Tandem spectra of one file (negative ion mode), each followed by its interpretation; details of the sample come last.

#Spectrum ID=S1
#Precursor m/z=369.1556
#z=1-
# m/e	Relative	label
59.0138	70	C2H3O2-
61.9883	29
85.0295	73	C4H5O2-
95.0502	11	C6H7O-
99.0453	9	C5H7O2-
123.0453	38	C7H7O2-
125.0246	22	C6H5O3-
249.1135	25	C14H17O4-
265.1427	9
269.1394	10	C14H21O5-
307.1552	46	C17H23O5-
309.1345	100	C16H21O6-
310.1385	7
351.1438	10
ID: The ion is C18H25O8-. (p = 1.00). CE 27.5.

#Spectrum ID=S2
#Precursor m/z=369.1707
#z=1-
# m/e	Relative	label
57.0345	12	C3H5O-
81.0347	2
83.0140	8	C4H3O2-
125.0245	100	C6H5O3-
126.0279	4
167.0352	2
369.1700	3	C22H25O5- precursor
ID: Likely formula C22H26O5 ([M-H]-, ion C22H25O5-). (p = 0.99). CE 27.5.

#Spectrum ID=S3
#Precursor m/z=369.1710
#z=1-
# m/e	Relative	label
57.0345	10	C3H5O-
78.9591	33
81.0347	2
83.0140	10	C4H3O2-
96.9697	11
123.0455	2
125.0246	100	C6H5O3-
126.0279	4
167.0348	3
243.1393	2
369.1683	4	C22H25O5- precursor
ID: Likely formula C22H26O5 ([M-H]-, ion C22H25O5-). (p = 0.97). CE 27.5.

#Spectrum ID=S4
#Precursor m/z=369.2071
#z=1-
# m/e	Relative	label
71.0502	5	C4H7O-
79.0189	4	C5H3O-
95.0503	13	C6H7O-
97.0295	4	C5H5O2-
121.0297	2	C7H5O2-
138.0323	2	C7H6O3-•
139.0402	17	C7H7O3-
165.0193	6	C8H5O4-
166.0272	12	C8H6O4-•
180.0429	5	C9H8O4-•
193.0507	8	C10H9O4-
194.0571	2
325.2174	7	C22H29O2-
369.2069	100	C23H29O4- precursor
ID: Likely formula C23H30O4 ([M-H]-, ion C23H29O4-). (p = 0.98). CE 27.5.

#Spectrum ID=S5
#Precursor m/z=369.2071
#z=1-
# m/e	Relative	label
57.0344	2	C3H5O-
71.0503	5	C4H7O-
79.0189	2	C5H3O-
95.0503	12	C6H7O-
97.0295	3	C5H5O2-
138.0324	2	C7H6O3-•
139.0403	14	C7H7O3-
165.0195	5	C8H5O4-
166.0272	7	C8H6O4-•
180.0428	4	C9H8O4-•
193.0506	5	C10H9O4-
194.0578	2
325.2174	9	C22H29O2-
369.2071	100	C23H29O4- precursor
ID: Likely formula C23H30O4 ([M-H]-, ion C23H29O4-). (p = 0.98). CE 27.5.

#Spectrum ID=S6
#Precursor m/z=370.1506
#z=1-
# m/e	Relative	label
57.0344	6	C3H5O-
59.0138	14	C2H3O2-
61.9883	100
73.0297	6	C3H5O2-
109.0295	7	C6H5O2-
123.0450	5	C7H7O2-
125.0246	17	C6H5O3-
135.0446	5	C8H7O2-
173.9709	4
177.8431	4
199.8591	4
203.0712	5	C12H11O3-
297.2071	10
327.1609	6
ID: Tentative composition C17H24NO8-. (p = 0.88). CE 27.5.

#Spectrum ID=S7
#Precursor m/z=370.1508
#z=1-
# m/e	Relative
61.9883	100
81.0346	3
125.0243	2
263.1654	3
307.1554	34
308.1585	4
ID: The ion is C17H24NO8-. (p = 0.96). CE 27.5.

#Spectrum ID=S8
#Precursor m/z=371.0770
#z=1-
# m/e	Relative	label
227.0351	19	C13H7O4-
229.0501	5	C13H9O4-
230.9929	4
245.0090	4
255.0295	4
255.0665	4	C15H11O4-
257.0453	6	C14H9O5-
283.0985	5	C17H15O4-
285.0048	3
301.0360	10	C15H9O7-
327.0500	4
327.0883	8	C18H15O6-
343.0811	3
371.0772	100	C19H15O8- precursor
ID: Likely formula C19H16O8 ([M-H]-, ion C19H15O8-). (p = 0.99). CE 27.5.

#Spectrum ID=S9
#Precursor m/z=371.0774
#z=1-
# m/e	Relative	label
59.0138	13	C2H3O2-
84.9932	8	C3HO3-
87.0088	6	C3H3O3-
91.0554	14	C7H7-
96.9600	5
112.9882	83	C4HO4-
117.0347	9	C8H5O-
121.0297	100	C7H5O2-
135.0453	33	C8H7O2-
149.0605	5	C9H9O2-
161.0608	7	C10H9O2-
163.0402	30	C9H7O3-
177.0551	7	C10H9O3-
371.0777	5	C19H15O8- precursor
ID: Likely formula C19H16O8 ([M-H]-, ion C19H15O8-). (p = 1.00). CE 27.5.
Structure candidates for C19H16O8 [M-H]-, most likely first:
O=C(Cc1ccccc1)OC(C(=O)O)C(OC(=O)c1ccccc1)C(=O)O (in silico): 0.11
Cc1ccc(C(=O)OC(=O)C(O)C(OC(=O)c2ccccc2)C(=O)O)cc1: 0.08
O=C(OC(C(=O)O)C(OC(=O)c1ccccc1)C(=O)O)C1=CC=CCC=C1: 0.04
not listed: 0.77

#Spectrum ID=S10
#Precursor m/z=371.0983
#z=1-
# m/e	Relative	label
59.0138	18	C2H3O2-
71.0139	15	C3H3O2-
75.0088	19	C2H3O3-
85.0296	19	C4H5O2-
87.0088	7	C3H3O3-
95.0142	5	C5H3O2-
99.0089	9	C4H3O3-
113.0246	28	C5H5O3-
121.0296	100	C7H5O2-
122.0328	6
231.0511	9	C9H11O7-
249.0615	90	C9H13O8-
250.0654	5
371.0983	66	C16H19O10- precursor
ID: 6-(3-benzoyloxy-2-hydroxypropoxy)-3,4,5-trihydroxyoxane-2-carboxylic acid, C16H20O10, [M-H]-, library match (level 2). SMILES O=C(OCC(O)COC1OC(C(=O)O)C(O)C(O)C1O)c1ccccc1 Regioisomers cannot be ruled out by MS2. Class: Organic oxygen compounds / Organooxygen compounds. CE 27.5.

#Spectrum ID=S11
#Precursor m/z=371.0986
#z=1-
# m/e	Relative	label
59.0139	16	C2H3O2-
71.0139	18	C3H3O2-
72.9932	5	C2HO3-
75.0088	17	C2H3O3-
85.0296	19	C4H5O2-
87.0089	6	C3H3O3-
89.0245	4	C3H5O3-
95.0141	6	C5H3O2-
99.0088	10	C4H3O3-
113.0246	29	C5H5O3-
121.0296	100	C7H5O2-
122.0328	4
249.0615	23	C9H13O8-
371.0984	63	C16H19O10- precursor
ID: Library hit: 6-(3-benzoyloxy-2-hydroxypropoxy)-3,4,5-trihydroxyoxane-2-carboxylic acid; C16H20O10; [M-H]-; O=C(OCC(O)COC1OC(C(=O)O)C(O)C(O)C1O)c1ccccc1. Regioisomers cannot be ruled out by MS2. CE 27.5.

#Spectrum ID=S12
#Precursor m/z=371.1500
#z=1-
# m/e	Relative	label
59.0138	29	C2H3O2-
121.0296	20	C7H5O2-
159.0453	14	C10H7O2-
235.0758	5
240.0430	6
253.0874	9	C16H13O3-
263.0709	8
281.0818	77	C17H13O4-
282.0855	9
329.1394	7	C19H21O5-
341.1028	30	C19H17O6-
356.1264	57	C20H20O6-•
357.1301	7
371.1498	100	C21H23O6- precursor
ID: Likely formula C21H24O6 ([M-H]-, ion C21H23O6-). (p = 1.00). CE 27.5.

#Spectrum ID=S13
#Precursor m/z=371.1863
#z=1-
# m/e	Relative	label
71.0502	6	C4H7O-
85.0295	4	C4H5O2-
99.0452	5	C5H7O2-
109.0296	8	C6H5O2-
123.0454	5	C7H7O2-
127.0402	8	C6H7O3-
151.0402	7	C8H7O3-
178.0273	7	C9H6O4-•
178.0636	5	C10H10O3-•
181.0502	4	C9H9O4-
206.0579	4	C11H10O4-•
315.1603	5	C19H23O4-
353.1761	19	C22H25O4-
371.1862	100	C22H27O5- precursor
ID: The ion is C22H27O5-. (p = 1.00). CE 27.5.

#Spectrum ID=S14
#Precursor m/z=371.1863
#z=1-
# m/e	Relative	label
57.0345	9	C3H5O-
83.0139	11	C4H3O2-
125.0245	100	C6H5O3-
126.0278	4
167.0351	2
245.1545	3
371.1857	3	C22H27O5- precursor
ID: The ion is C22H27O5-. (p = 1.00). CE 27.5.

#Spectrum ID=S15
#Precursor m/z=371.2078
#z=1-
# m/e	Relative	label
59.0139	58	C2H3O2-
71.0139	100	C3H3O2-
73.0295	33	C3H5O2-
83.0139	16	C4H3O2-
85.0296	44	C4H5O2-
89.0245	28	C3H5O3-
99.0089	12	C4H3O3-
101.0245	82	C4H5O3-
113.0246	40	C5H5O3-
119.0352	11	C4H7O4-
159.0301	11	C6H7O5-
161.0457	50	C6H9O5-
209.1546	9	C13H21O2-
371.2074	42	C19H31O7- precursor
ID: Likely formula C19H32O7 ([M-H]-, ion C19H31O7-). (p = 0.99). CE 27.5.

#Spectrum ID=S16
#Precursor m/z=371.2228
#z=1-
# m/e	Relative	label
57.0344	2	C3H5O-
79.0188	2	C5H3O-
83.0502	1	C5H7O-
99.0816	4	C6H11O-
123.0817	19	C8H11O-
149.0608	2	C9H9O2-
165.0924	2	C10H13O2-
167.0713	12	C9H11O3-
193.0508	2	C10H9O4-
203.1440	2	C14H19O-
207.0662	3	C11H11O4-
327.2331	14	C22H31O2-
328.2355	2
371.2227	100	C23H31O4- precursor
ID: Likely formula C23H32O4 ([M-H]-, ion C23H31O4-). (p = 0.99). CE 27.5.

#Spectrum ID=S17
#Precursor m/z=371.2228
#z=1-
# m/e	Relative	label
65.0032	3	C4HO-
95.0138	4	C5H3O2-
124.0167	25	C6H4O3-•
137.0245	2	C7H5O3-
139.0403	10	C7H7O3-
151.0038	4
152.0116	25	C7H4O4-•
165.0195	12	C8H5O4-
166.0274	5	C8H6O4-•
179.0352	12	C9H7O4-
193.0508	3	C10H9O4-
207.0663	3	C11H11O4-
287.1279	2
371.2227	100	C23H31O4- precursor
ID: Likely formula C23H32O4 ([M-H]-, ion C23H31O4-). (p = 0.99). CE 27.5.
Structure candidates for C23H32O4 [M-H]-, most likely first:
CCC=CCC=CCC=CCCCCCC(=O)c1c(O)cc(O)cc1OC (in silico): 0.11
CCC=CCC=CCC=CCCCCCC(=O)c1c(O)cc(OC)cc1O (in silico): 0.03
not listed: 0.86

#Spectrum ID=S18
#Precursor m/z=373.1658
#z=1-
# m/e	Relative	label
124.0167	18	C6H4O3-•
124.0531	58	C7H8O2-•
125.0565	2
137.0246	18	C7H5O3-
139.0402	100	C7H7O3-
140.0434	5
163.0402	3
165.0194	76	C8H5O4-
166.0242	6
179.0352	5	C9H7O4-
193.0506	14	C10H9O4-
217.0867	5	C13H13O3-
233.0820	8	C13H13O4-
373.1657	61	C21H25O6- precursor
ID: Likely formula C21H26O6 ([M-H]-, ion C21H25O6-). (p = 0.99). CE 27.5.

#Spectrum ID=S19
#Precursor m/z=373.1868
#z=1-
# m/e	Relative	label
59.0139	83	C2H3O2-
71.0139	64	C3H3O2-
72.9932	6	C2HO3-
73.0296	12	C3H5O2-
83.0141	9	C4H3O2-
85.0296	26	C4H5O2-
89.0245	42	C3H5O3-
95.0142	5	C5H3O2-
101.0245	49	C4H5O3-
113.0246	26	C5H5O3-
119.0351	19	C4H7O4-
161.0458	5
193.1237	5	C12H17O2-
373.1870	100	C18H29O8- precursor
ID: Level 2: 2-[2-[(Z)-pent-2-enyl]-3-[3,4,5-trihydroxy-6-(hydroxymethyl)oxan-2-yl]oxycyclopentyl]acetic acid | C18H30O8 | [M-H]- | CCC=CCC1C(CC(=O)O)CCC1OC1OC(CO)C(O)C(O)C1O No standard was run, so an isomer is possible. Belongs to Lipids and lipid-like molecules > Fatty Acyls. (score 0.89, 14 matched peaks). CE 27.5.

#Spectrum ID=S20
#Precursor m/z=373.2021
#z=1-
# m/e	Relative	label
57.0346	9	C3H5O-
81.0347	2
83.0139	10	C4H3O2-
125.0246	100	C6H5O3-
126.0282	4
167.0351	2
247.1705	3
373.2005	4	C22H29O5- precursor
ID: The ion is C22H29O5-. (p = 0.99). CE 27.5.

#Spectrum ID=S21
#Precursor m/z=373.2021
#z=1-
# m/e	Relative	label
57.0345	4	C3H5O-
65.0033	2	C4HO-
71.0503	23	C4H7O-
81.0346	19	C5H5O-
83.0139	2	C4H3O2-
109.0659	3	C7H9O-
122.0373	2
125.0246	15	C6H5O3-
151.0036	2
153.0558	4	C8H9O3-
231.1754	2	C16H23O-
245.1548	3	C16H21O2-
329.2124	8	C21H29O3-
373.2021	100	C22H29O5- precursor
ID: The ion is C22H29O5-. (p = 1.00). CE 27.5.

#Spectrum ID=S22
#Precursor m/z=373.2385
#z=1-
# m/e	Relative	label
57.0346	2	C3H5O-
71.0503	5	C4H7O-
79.0190	3	C5H3O-
95.0504	17	C6H7O-
97.0295	3	C5H5O2-
121.0296	2	C7H5O2-
139.0403	19	C7H7O3-
165.0191	2	C8H5O4-
233.1914	1
275.2013	2	C18H27O2-
329.2487	31	C22H33O2-
330.2524	3
355.2275	1	C23H31O3-
373.2385	100	C23H33O4- precursor
ID: Likely formula C23H34O4 ([M-H]-, ion C23H33O4-). (p = 0.99). CE 27.5.
Structure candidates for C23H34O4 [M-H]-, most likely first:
CCCCCC=CCC=CCCCCCC(=O)c1c(O)cc(O)c(C)c1O (in silico): 0.16
not listed: 0.84

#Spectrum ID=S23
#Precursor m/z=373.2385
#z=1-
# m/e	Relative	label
79.0190	2	C5H3O-
95.0504	2	C6H7O-
99.0816	4	C6H11O-
121.0659	2	C8H9O-
123.0817	17	C8H11O-
149.0609	2	C9H9O2-
165.0921	3	C10H13O2-
167.0714	11	C9H11O3-
193.0506	2	C10H9O4-
205.1598	3	C14H21O-
207.0665	3	C11H11O4-
329.2487	23	C22H33O2-
330.2520	4
373.2385	100	C23H33O4- precursor
ID: Likely formula C23H34O4 ([M-H]-, ion C23H33O4-). (p = 0.99). CE 27.5.

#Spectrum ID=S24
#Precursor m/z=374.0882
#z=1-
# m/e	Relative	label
61.9884	100
70.1029	12
71.0501	5	C4H7O-
119.1135	4
124.0164	5
125.0243	8	C6H5O3-
139.0403	15	C7H7O3-
311.0955	5
ID: Precursor ion composition C18H16NO8-; no structure assigned. CE 27.5.

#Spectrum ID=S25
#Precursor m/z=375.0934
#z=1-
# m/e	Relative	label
59.0138	4	C2H3O2-
71.0138	5	C3H3O2-
85.0297	3	C4H5O2-
101.0245	6	C4H5O3-
107.0140	4
111.0089	3	C5H3O3-
123.0089	16
125.0245	16	C6H5O3-
139.0039	6
140.0119	4	C6H4O4-•
151.0038	14
168.0065	4	C7H4O5-•
169.0144	22	C7H5O5-
375.0933	100	C15H19O11- precursor
ID: Likely formula C15H20O11 ([M-H]-, ion C15H19O11-). (p = 1.00). CE 27.5.

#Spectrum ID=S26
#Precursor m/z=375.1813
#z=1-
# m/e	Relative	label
124.0166	23	C6H4O3-•
137.0244	6	C7H5O3-
139.0402	74	C7H7O3-
151.0037	5
152.0116	8	C7H4O4-•
165.0193	19	C8H5O4-
166.0273	8	C8H6O4-•
179.0350	30	C9H7O4-
181.0506	12	C9H9O4-
193.0505	7	C10H9O4-
301.1447	12	C18H21O4-
331.1555	5	C19H23O5-
357.1707	17	C21H25O5-
375.1812	100	C21H27O6- precursor
ID: The ion is C21H27O6-. (p = 1.00). CE 27.5.

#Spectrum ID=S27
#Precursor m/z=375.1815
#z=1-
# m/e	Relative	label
57.0345	4	C3H5O-
81.0345	5	C5H5O-
95.0140	4	C5H3O2-
124.0167	25	C6H4O3-•
125.0246	31	C6H5O3-
139.0402	67	C7H7O3-
151.0039	6
152.0118	7	C7H4O4-•
165.0191	5	C8H5O4-
166.0270	7	C8H6O4-•
179.0351	29	C9H7O4-
247.0970	5	C14H15O4-
357.1707	4	C21H25O5-
375.1808	100	C21H27O6- precursor
ID: Likely formula C21H28O6 ([M-H]-, ion C21H27O6-). (p = 0.97). CE 27.5.

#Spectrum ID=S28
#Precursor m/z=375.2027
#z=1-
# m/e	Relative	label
59.0138	100	C2H3O2-
71.0140	3
79.9575	2
85.0297	3
96.9605	2
101.0247	2
161.0461	2
ID: The ion is C18H31O8-. (p = 1.00). CE 27.5.

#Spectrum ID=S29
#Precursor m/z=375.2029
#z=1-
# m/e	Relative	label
58.0060	2
59.0139	43	C2H3O2-
71.0139	24	C3H3O2-
85.0297	6	C4H5O2-
89.0246	22	C3H5O3-
95.0142	3	C5H3O2-
96.9603	3
101.0246	13	C4H5O3-
113.0247	9	C5H5O3-
119.0352	7	C4H7O4-
121.0298	2
195.1392	10	C12H19O2-
213.1498	5	C12H21O3-
375.2029	100	C18H31O8- precursor
ID: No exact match. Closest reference: 2-(6-hydroxy-2,6-dimethylocta-2,7-dienoxy)-6-(hydroxymethyl)oxane-3,4,5-triol, C=CC(C)(O)CCC=C(C)COC1OC(CO)C(O)C(O)C1O ([M-H]- 331.1762), shifted by +44.0262 (+C2H4O). Likely C18H32O8, observed as [M-H]-. The scaffold is a hypothesis. CE 27.5.

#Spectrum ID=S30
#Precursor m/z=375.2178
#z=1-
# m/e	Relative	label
57.0344	4	C3H5O-
127.1132	7	C8H15O-
138.0324	22	C7H6O3-•
153.0558	62	C8H9O3-
154.0593	4
165.0186	6	C8H5O4-
166.0276	8	C8H6O4-•
179.0350	7	C9H7O4-
181.0499	5
193.0507	23	C10H9O4-
207.0665	8	C11H11O4-
233.0816	4	C13H13O4-
247.0972	22	C14H15O4-
375.2175	100	C22H31O5- precursor
ID: The ion is C22H31O5-. (p = 1.00). CE 27.5.

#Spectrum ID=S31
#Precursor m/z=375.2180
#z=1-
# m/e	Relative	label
71.0504	6	C4H7O-
85.0296	5	C4H5O2-
99.0454	5	C5H7O2-
109.0296	5	C6H5O2-
127.0403	8	C6H7O3-
151.0405	5	C8H7O3-
177.0196	4	C9H5O4-
178.0636	5	C10H10O3-•
206.0587	6	C11H10O4-•
315.1964	5	C20H27O3-
319.1920	6	C19H27O4-
329.2121	6	C21H29O3-
357.2073	28	C22H29O4-
375.2177	100	C22H31O5- precursor
ID: The ion is C22H31O5-. (p = 1.00). CE 27.5.

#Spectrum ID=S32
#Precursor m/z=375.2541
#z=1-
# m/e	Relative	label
71.0503	4	C4H7O-
79.0190	2	C5H3O-
93.0345	1
95.0503	12	C6H7O-
97.0294	3	C5H5O2-
97.0660	1
121.0296	2	C7H5O2-
139.0401	14	C7H7O3-
165.0197	1	C8H5O4-
277.2175	4	C18H29O2-
289.2539	2	C20H33O-
331.2644	28	C22H35O2-
332.2689	4
375.2541	100	C23H35O4- precursor
ID: Likely formula C23H36O4 ([M-H]-, ion C23H35O4-). Likely class: Organooxygen compounds. (p = 1.00). CE 27.5.
Structure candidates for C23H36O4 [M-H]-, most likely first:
CCCCCCC=CCCCCCCCC(=O)c1c(O)cc(O)c(C)c1O (in silico): 0.18
not listed: 0.82

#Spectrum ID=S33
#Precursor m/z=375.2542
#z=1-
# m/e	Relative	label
95.0139	5	C5H3O2-
124.0167	23	C6H4O3-•
139.0402	9	C7H7O3-
151.0035	3
152.0117	21	C7H4O4-•
165.0194	4	C8H5O4-
166.0272	6	C8H6O4-•
179.0351	10	C9H7O4-
193.0508	3	C10H9O4-
207.0671	3	C11H11O4-
261.1137	4	C15H17O4-
275.1294	6	C16H19O4-
331.2634	3
375.2542	100	C23H35O4- precursor
ID: Likely formula C23H36O4 ([M-H]-, ion C23H35O4-). (p = 0.94). CE 27.5.
Structure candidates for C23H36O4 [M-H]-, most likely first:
CCCCCCC=CCCCCCCCC(=O)c1c(O)cc(O)cc1OC (in silico): 0.15
2-(Heptadec-8-enyl)-3,6-dihydroxy-1,4-benzoquinone, CCCCCCCCC=CCCCCCCCC1=C(O)C(=O)C=C(O)C1=O: 0.05
not listed: 0.80

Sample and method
Organism listed for the study: Syzygium hancei
Instrument: Q Exactive
Data set: Reference metabolome of Syzygium hancei, several tissues, redundant spectra removed
